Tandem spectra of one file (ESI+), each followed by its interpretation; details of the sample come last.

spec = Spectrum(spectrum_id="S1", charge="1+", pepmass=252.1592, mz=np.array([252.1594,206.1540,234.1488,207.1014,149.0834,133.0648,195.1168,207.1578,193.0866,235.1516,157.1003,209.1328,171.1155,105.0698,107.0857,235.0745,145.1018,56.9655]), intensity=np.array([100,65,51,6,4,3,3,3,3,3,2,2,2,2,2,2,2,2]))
Likely formula C14H21NO3 ([M+H]+, ion C14H22NO3+). Estimated probability 0.90. It comes off at 3.0 min.
Possible structures for C14H21NO3 [M+H]+ (probability): CC(C)CC(NCCc1ccc(O)cc1)C(=O)O (0.10); 8-(5-hydroxy-6-methyl-2-pyridinyl)octanoic acid, Cc1nc(CCCCCCCC(=O)O)ccc1O (0.06); 2-[(2-hydroxy-2-phenylethyl)amino]-4-methylpentanoic acid, CC(C)CC(NCC(O)c1ccccc1)C(=O)O (0.05); not listed (0.79)

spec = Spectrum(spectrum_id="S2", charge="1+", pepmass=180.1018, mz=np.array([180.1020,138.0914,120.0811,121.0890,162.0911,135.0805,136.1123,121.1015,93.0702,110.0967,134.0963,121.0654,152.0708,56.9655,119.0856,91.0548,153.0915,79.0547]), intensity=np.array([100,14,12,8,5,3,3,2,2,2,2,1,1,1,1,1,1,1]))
Ion formula C10H14NO2+; adduct and structure open. Estimated probability 0.99. It comes off at 3.0 min.

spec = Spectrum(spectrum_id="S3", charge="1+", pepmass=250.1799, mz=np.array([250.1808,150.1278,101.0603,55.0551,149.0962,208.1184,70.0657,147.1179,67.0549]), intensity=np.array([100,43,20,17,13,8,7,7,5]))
Ion formula C15H24NO2+; adduct and structure open. Estimated probability 1.00. It comes off at 2.9 min.

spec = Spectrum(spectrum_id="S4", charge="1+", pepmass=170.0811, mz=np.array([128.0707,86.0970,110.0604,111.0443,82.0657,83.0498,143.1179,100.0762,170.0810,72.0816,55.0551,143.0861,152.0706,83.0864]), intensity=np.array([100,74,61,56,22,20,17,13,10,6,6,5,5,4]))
Ion formula C8H12NO3+; adduct and structure open. Estimated probability 1.00. It comes off at 2.7 min.

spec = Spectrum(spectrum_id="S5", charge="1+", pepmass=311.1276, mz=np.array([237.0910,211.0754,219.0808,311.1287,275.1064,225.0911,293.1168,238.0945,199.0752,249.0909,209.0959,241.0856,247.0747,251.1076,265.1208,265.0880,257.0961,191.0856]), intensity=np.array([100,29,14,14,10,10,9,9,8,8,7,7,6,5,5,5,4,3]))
Ion formula C19H19O4+; adduct and structure open. Estimated probability 1.00. It comes off at 3.2 min.

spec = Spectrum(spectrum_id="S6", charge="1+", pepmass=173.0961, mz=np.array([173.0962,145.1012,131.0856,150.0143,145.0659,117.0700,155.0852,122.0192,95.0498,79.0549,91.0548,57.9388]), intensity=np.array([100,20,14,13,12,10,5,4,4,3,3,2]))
Ion formula C12H13O+; adduct and structure open. Estimated probability 0.98. It comes off at 3.2 min.

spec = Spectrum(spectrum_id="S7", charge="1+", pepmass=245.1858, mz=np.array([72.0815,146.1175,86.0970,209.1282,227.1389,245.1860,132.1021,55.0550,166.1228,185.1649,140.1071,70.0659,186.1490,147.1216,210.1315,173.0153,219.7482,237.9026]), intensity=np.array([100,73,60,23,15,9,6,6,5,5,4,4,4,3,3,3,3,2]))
Likely formula C12H24N2O3 ([M+H]+, ion C12H25N2O3+). Likely class: Carboxylic acids and derivatives. Estimated probability 0.97. It comes off at 2.7 min.

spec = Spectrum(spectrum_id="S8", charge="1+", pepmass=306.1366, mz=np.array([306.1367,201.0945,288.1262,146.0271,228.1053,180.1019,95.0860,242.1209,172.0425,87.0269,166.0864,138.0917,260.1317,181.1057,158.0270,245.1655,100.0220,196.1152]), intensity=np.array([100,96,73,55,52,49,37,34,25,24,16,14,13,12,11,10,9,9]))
Likely formula C13H23NO5S ([M+H]+, ion C13H24NO5S+). Likely class: Carboxylic acids and derivatives. Estimated probability 0.97. It comes off at 3.1 min.

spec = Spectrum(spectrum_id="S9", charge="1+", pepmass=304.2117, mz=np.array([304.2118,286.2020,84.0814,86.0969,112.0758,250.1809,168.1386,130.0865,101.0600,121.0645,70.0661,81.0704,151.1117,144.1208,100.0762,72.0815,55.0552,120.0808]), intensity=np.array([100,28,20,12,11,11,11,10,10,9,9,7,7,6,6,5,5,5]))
Likely formula C15H29NO5 ([M+H]+, ion C15H30NO5+). Estimated probability 0.92. It comes off at 2.7 min.

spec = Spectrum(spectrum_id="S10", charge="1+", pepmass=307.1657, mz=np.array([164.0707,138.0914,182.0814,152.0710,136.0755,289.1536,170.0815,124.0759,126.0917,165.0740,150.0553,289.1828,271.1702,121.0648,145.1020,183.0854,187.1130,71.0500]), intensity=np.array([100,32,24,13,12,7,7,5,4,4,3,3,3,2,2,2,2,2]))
Ion formula C16H23N2O4+; adduct and structure open. Estimated probability 0.99. It comes off at 3.0 min.

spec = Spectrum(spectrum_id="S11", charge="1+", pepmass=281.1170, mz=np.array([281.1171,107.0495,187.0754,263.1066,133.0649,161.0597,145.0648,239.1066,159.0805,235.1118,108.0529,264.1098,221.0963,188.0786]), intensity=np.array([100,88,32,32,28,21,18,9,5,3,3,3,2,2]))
Ion formula C18H17O3+; adduct and structure open. Estimated probability 1.00. It comes off at 3.2 min.

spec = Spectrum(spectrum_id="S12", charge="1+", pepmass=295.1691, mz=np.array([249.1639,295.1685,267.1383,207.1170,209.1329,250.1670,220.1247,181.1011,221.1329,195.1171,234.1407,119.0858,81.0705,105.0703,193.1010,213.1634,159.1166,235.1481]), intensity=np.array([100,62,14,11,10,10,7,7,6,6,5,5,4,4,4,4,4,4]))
Ion formula C20H23O2+; adduct and structure open. Estimated probability 1.00. It comes off at 2.9 min.

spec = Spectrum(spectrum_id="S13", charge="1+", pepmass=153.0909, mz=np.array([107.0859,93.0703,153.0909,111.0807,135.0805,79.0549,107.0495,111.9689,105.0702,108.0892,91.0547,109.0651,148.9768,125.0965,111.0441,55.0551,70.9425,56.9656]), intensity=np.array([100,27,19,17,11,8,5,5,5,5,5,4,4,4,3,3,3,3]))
Ion formula C9H13O2+; adduct and structure open. Estimated probability 1.00. It comes off at 2.7 min.

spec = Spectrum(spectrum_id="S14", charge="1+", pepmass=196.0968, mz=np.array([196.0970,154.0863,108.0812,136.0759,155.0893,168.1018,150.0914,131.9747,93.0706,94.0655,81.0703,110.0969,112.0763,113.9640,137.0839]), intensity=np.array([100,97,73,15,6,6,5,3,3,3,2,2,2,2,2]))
Ion formula C10H14NO3+; adduct and structure open. Estimated probability 1.00. It comes off at 3.1 min.

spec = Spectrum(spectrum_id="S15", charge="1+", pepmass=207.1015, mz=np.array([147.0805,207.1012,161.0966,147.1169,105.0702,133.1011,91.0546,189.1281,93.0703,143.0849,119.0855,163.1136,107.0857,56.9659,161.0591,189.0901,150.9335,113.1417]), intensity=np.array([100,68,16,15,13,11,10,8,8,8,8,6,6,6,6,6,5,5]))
Ion formula C12H15O3+; adduct and structure open. Estimated probability 1.00. It comes off at 3.0 min.

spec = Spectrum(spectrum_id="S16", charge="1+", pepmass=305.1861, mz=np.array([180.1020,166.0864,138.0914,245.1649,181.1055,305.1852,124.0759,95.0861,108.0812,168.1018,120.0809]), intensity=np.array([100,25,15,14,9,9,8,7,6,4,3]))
Ion formula C17H25N2O3+; adduct and structure open. Estimated probability 0.98. It comes off at 3.2 min.

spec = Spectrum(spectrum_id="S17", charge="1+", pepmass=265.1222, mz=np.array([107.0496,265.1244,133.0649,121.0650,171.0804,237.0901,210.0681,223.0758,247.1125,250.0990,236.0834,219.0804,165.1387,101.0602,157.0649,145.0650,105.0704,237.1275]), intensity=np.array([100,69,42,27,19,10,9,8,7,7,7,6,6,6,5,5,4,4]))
Ion formula C18H17O2+; adduct and structure open. Estimated probability 1.00. It comes off at 3.1 min.
Possible structures (probability): 5,6,11,12-tetrahydrochrysene-2,8-diol, Oc1ccc2c(c1)CCC1=C2CCc2cc(O)ccc21 as [M+H]+ (0.06); 3'-methyl-2,2'-spirobi[1,3-dihydroindene]-1',5,5'-triol, CC1c2cc(O)ccc2C(O)C12Cc1ccc(O)cc1C2 as [M+H-H2O]+ (0.04); not listed (0.90)

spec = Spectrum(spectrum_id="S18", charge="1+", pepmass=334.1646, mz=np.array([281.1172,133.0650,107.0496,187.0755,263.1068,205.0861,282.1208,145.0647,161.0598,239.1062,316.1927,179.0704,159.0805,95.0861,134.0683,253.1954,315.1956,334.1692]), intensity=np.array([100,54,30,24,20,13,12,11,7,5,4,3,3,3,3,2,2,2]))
Likely formula C18H20O5 ([M+NH4]+, ion C18H24NO5+). Estimated probability 0.97. It comes off at 3.2 min.

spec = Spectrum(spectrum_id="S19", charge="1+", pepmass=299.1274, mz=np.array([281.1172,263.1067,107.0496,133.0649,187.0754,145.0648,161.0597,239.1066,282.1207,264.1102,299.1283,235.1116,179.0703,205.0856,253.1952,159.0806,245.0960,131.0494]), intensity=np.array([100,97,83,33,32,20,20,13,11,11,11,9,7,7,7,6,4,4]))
[M+H]+, C18H18O4, O=C1OCC(Cc2cccc(O)c2)C1Cc1cccc(O)c1, Enterolactone [level 2] No standard was run, so an isomer is possible. Compound class: Lignans, neolignans and related compounds > Furanoid lignans. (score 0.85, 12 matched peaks). It comes off at 3.2 min.

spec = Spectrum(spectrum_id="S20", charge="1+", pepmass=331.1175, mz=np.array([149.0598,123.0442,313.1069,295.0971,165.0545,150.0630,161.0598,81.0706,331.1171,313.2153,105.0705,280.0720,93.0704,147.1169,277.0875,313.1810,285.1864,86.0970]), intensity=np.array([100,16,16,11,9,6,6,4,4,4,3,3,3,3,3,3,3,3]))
Likely formula C18H18O6 ([M+H]+, ion C18H19O6+). Likely class: Furanoid lignans. Estimated probability 0.96. It comes off at 3.0 min.
Possible structures for C18H18O6 [M+H]+ (probability): 3,4-bis[(3,4-dihydroxyphenyl)methyl]oxolan-2-one, O=C1OCC(Cc2ccc(O)c(O)c2)C1Cc1ccc(O)c(O)c1 (0.13); O=C1OCC(Cc2cc(O)cc(O)c2)C1Cc1cc(O)cc(O)c1 (in silico) (0.06); not listed (0.81)

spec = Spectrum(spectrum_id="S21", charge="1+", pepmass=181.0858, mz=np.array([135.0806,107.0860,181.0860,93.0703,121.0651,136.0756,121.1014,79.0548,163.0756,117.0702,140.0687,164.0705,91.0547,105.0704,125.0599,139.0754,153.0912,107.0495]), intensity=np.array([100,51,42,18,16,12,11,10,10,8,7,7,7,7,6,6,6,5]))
Ion formula C10H13O3+; adduct and structure open. Estimated probability 1.00. It comes off at 2.7 min.

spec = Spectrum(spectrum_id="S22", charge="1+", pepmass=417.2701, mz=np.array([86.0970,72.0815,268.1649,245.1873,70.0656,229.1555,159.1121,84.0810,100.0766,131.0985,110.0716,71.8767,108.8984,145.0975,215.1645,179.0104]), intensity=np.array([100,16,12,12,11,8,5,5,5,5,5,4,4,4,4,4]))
Likely formula C19H36N4O6 ([M+H]+, ion C19H37N4O6+). Likely class: Polypeptides. Estimated probability 0.96. It comes off at 2.7 min.
Possible structures for C19H36N4O6 [M+H]+ (probability): CCC(C)C(NC(=O)C(CC(C)C)NC(=O)C(NC(=O)C(C)N)C(C)O)C(=O)O (in silico) (0.07); CCC(C)C(NC(=O)C(NC(=O)C(C)N)C(C)O)C(=O)NC(CC(C)C)C(=O)O (in silico) (0.04); CCC(C)C(NC(=O)C(NC(=O)C(NC(=O)C(C)N)C(C)O)C(C)CC)C(=O)O (in silico) (0.03); not listed (0.86)

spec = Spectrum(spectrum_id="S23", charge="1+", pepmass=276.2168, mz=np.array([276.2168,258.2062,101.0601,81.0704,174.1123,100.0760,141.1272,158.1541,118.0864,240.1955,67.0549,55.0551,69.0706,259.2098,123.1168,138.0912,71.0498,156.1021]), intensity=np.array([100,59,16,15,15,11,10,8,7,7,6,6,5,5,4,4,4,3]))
Likely formula C14H29NO4 ([M+H]+, ion C14H30NO4+). Estimated probability 0.96. It comes off at 2.7 min.

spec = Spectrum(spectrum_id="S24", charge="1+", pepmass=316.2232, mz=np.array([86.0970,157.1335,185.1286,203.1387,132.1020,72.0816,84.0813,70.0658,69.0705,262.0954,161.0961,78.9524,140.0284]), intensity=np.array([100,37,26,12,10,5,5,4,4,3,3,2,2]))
Likely formula C15H29N3O4 ([M+H]+, ion C15H30N3O4+). Estimated probability 0.99. It comes off at 2.7 min.
Possible structures for C15H29N3O4 [M+H]+ (probability): Leu-Ala-Leu, CC(C)CC(N)C(=O)NC(C)C(=O)NC(CC(C)C)C(=O)O (0.13); not listed (0.87)

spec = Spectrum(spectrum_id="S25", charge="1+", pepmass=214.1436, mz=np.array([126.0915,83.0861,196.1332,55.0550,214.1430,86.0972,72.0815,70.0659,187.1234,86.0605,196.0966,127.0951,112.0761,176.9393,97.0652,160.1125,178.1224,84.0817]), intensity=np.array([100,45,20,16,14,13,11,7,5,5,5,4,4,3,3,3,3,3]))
Ion formula C11H20NO3+; adduct and structure open. Estimated probability 1.00. It comes off at 2.8 min.

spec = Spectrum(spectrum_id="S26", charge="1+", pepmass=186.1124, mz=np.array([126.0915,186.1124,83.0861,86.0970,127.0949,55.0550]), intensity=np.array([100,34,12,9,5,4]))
Likely formula C9H15NO3 ([M+H]+, ion C9H16NO3+). Estimated probability 0.94. It comes off at 2.7 min.

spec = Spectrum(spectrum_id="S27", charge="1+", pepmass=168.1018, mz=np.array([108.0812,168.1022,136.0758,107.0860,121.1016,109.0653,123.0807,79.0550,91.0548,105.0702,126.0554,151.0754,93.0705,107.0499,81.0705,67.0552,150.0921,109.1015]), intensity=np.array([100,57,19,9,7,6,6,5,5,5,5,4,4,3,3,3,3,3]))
Ion formula C9H14NO2+; adduct and structure open. Estimated probability 1.00. It comes off at 3.1 min.

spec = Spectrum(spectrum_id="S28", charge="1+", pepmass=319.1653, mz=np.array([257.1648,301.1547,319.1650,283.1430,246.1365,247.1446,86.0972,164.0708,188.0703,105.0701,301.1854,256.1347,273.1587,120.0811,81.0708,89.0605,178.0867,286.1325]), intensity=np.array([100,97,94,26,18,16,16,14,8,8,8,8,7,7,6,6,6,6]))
Ion formula probably C17H23N2O4+. Estimated probability 0.53. It comes off at 3.1 min.
Possible structures for C17H22N2O4 [M+H]+ (probability): CCc1c(Cc2[nH]c(C(=O)O)c(C)c2CC)[nH]c(C(=O)O)c1C (0.15); Cc1[nH]c(C(=O)O)c(C)c1CCCc1c(C)[nH]c(C(=O)O)c1C (0.04); not listed (0.81)

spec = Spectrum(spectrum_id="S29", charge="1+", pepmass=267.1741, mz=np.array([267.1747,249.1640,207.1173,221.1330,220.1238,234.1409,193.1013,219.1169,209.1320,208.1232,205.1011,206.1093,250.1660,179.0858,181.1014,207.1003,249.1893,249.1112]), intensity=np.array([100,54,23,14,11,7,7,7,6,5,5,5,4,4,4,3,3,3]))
Ion formula C19H23O+; adduct and structure open. Estimated probability 0.99. It comes off at 2.9 min.

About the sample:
Sample origin: Rattus norvegicus
Instrument: Q Exactive
Preparation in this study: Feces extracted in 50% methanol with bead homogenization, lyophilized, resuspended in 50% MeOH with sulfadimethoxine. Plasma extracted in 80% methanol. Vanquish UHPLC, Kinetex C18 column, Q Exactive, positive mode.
Latitude and longitude as deposited: 42.06 N, 87.67 W
Time: time point 2
Material: feces
Treatment: control diet
Extract: methanol-water methanol-water (1:1)
Strain: Sprague Dawley
Method: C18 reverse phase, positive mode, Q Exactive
Study: ONR Primary - Stool and Plasma
Accession: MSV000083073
